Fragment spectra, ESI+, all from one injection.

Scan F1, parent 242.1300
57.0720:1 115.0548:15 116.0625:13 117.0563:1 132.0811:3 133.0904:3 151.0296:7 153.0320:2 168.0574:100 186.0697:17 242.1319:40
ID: threo-Dihydrobupropion, CC(NC(C)(C)C)C(O)c1cccc(Cl)c1; C13H20ClNO, [M+H]+. No standard was run. Class: Benzene and substituted derivatives. RT = 30 s.
Peak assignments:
115.0548: C9H7+
168.0574: C9H11ClN+
186.0697: C9H13ClNO+
242.1319: precursor
Possible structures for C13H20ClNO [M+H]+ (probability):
threo-Dihydrobupropion, CC(NC(C)(C)C)C(O)c1cccc(Cl)c1 (0.94)
none of these (0.06)

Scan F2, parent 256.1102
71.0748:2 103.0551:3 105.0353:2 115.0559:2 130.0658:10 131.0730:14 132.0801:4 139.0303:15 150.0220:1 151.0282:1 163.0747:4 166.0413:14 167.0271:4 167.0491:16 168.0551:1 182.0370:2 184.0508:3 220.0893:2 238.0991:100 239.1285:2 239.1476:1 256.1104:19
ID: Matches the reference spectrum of Radafaxine. Formula C13H18ClNO2, ion [M+H]+, structure CC1NC(C)(C)COC1(O)c1cccc(Cl)c1. Alternative with the same formula: hydroxybupropion (CC(NC(C)(C)CO)C(=O)c1cccc(Cl)c1). Belongs to Organoheterocyclic compounds / Oxazinanes. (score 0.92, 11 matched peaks). RT = 32 s.
Peak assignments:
103.0551: C8H7+
130.0658: C9H8N+
132.0801: C9H10N+
139.0303: C8H8Cl+
166.0413: C9H9ClN+
167.0271: C9H8ClO+
182.0370: C9H9ClNO+
220.0893: C13H15ClN+
238.0991: C13H17ClNO+
256.1104: precursor

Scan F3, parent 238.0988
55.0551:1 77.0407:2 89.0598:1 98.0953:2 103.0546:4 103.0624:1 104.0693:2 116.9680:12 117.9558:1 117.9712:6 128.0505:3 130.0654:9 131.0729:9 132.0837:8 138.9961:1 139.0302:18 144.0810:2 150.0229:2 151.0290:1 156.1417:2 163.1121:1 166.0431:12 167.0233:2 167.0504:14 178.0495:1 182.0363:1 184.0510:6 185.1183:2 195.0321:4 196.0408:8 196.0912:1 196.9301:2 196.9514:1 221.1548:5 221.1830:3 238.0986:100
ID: The ion is C13H17ClNO+. RT = 35 s.
Peak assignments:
55.0551: C4H7+
98.0953: C6H12N+
103.0546: C8H7+
128.0505: C9H6N+
130.0654: C9H8N+
138.9961: C7H4ClO+
139.0302: C8H8Cl+
144.0810: C10H10N+
163.1121: C11H15O+
166.0431: C9H9ClN+
182.0363: C9H9ClNO+
238.0986: precursor
Possible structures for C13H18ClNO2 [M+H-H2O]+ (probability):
hydroxybupropion, CC(NC(C)(C)CO)C(=O)c1cccc(Cl)c1 (0.30)
Radafaxine, CC1NC(C)(C)COC1(O)c1cccc(Cl)c1 (0.23)
none of these (0.47)

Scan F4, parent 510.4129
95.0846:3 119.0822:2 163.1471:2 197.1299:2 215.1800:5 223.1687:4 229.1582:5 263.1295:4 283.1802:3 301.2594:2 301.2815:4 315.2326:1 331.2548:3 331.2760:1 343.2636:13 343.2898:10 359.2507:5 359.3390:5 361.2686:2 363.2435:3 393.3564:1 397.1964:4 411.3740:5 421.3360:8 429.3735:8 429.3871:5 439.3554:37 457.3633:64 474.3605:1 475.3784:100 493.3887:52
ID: C30H56NO5+; most likely C30H52O5 as [M+NH4]+. No structure assigned. RT = 69 s.
Peak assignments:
215.1800: C16H23+
229.1582: C16H21O+
263.1295: C15H19O4+
429.3735: C29H49O2+
439.3554: C30H47O2+
475.3784: C30H51O4+
493.3887: C30H53O5+

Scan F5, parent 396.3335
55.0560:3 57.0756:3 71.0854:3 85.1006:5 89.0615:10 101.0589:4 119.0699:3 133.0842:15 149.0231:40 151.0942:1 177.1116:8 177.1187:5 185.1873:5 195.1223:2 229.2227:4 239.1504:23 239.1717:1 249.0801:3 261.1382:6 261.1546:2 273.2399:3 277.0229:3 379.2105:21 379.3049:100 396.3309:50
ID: C20H46NO6+; most likely C20H42O6 as [M+NH4]+. No structure assigned. Class: Organooxygen compounds. RT = 74 s.
Peak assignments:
85.1006: C6H13+
177.1116: C8H17O4+
239.1504: C10H23O6+
379.3049: C20H43O6+
396.3309: precursor
Possible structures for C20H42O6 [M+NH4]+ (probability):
2-[2-[2-[2-(2-decoxyethoxy)ethoxy]ethoxy]ethoxy]ethanol, CCCCCCCCCCOCCOCCOCCOCCOCCO (0.38)
CCCCCCC(C)CCOCCOCCOCCOCCOCCO (0.10)
none of these (0.52)

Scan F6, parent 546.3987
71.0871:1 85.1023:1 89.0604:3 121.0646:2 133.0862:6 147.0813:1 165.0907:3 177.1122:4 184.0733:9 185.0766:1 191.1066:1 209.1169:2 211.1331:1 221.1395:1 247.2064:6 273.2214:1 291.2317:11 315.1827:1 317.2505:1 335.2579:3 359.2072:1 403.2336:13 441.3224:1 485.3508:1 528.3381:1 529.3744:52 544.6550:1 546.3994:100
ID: C29H56NO8+; most likely C29H52O8 as [M+NH4]+. No structure assigned. Class: Benzene and substituted derivatives. RT = 86 s.
Peak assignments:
121.0646: C8H9O+
165.0907: C10H13O2+
209.1169: C12H17O3+
247.2064: C17H27O+
291.2317: C19H31O2+
403.2336: C20H35O8+
529.3744: C29H53O8+
546.3994: precursor
Possible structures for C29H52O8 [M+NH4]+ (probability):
CCCCCCC(C)(C)c1ccc(OCCOCCOCCOCCOCCOCCOCCO)cc1 (0.31)
CCCCCCCCCc1ccc(OCCOCCOCCOCCOCCOCCOCCO)cc1 (0.15)
CCC(C)CCC(CC)c1ccc(OCCOCCOCCOCCOCCOCCOCCO)cc1 (0.05)
CC(C)CCCCCCc1ccc(OCCOCCOCCOCCOCCOCCOCCO)cc1 (0.04)
none of these (0.45)

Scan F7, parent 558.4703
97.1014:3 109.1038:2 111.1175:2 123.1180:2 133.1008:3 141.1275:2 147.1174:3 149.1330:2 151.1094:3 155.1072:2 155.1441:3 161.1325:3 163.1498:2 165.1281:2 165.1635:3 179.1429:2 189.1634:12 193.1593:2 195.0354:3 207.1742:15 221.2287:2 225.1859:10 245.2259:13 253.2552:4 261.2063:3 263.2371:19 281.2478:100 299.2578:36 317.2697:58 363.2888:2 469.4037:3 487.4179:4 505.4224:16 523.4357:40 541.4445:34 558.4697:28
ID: Tentative composition C32H64NO6+. RT = 112 s.
Peak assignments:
189.1634: C14H21+
207.1742: C14H23O+
225.1859: C14H25O2+
245.2259: C18H29+
253.2552: C17H33O+
263.2371: C18H31O+
281.2478: C18H33O2+
299.2578: C18H35O3+
317.2697: C18H37O4+
505.4224: C32H57O4+
523.4357: C32H59O5+
541.4445: C32H61O6+
558.4697: precursor

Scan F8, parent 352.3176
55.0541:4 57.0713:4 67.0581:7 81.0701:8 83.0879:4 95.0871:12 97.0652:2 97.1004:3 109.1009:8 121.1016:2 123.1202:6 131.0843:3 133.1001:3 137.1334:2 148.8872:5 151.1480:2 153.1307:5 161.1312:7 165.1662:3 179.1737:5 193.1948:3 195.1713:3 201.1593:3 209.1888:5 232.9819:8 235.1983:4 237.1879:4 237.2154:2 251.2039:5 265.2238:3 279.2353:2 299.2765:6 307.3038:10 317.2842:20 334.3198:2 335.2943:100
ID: The ion is C22H42NO2+. RT = 129 s.
Peak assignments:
57.0713: C4H9+
81.0701: C6H9+
95.0871: C7H11+
109.1009: C8H13+
209.1888: C14H25O+
299.2765: C22H35+
317.2842: C22H37O+
335.2943: C22H39O2+

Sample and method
Organism or sample type: Homo sapiens
Method: positive mode QTOF
Material: fasted plasma
Clinical group: bipolar disorder (type I)
Dataset: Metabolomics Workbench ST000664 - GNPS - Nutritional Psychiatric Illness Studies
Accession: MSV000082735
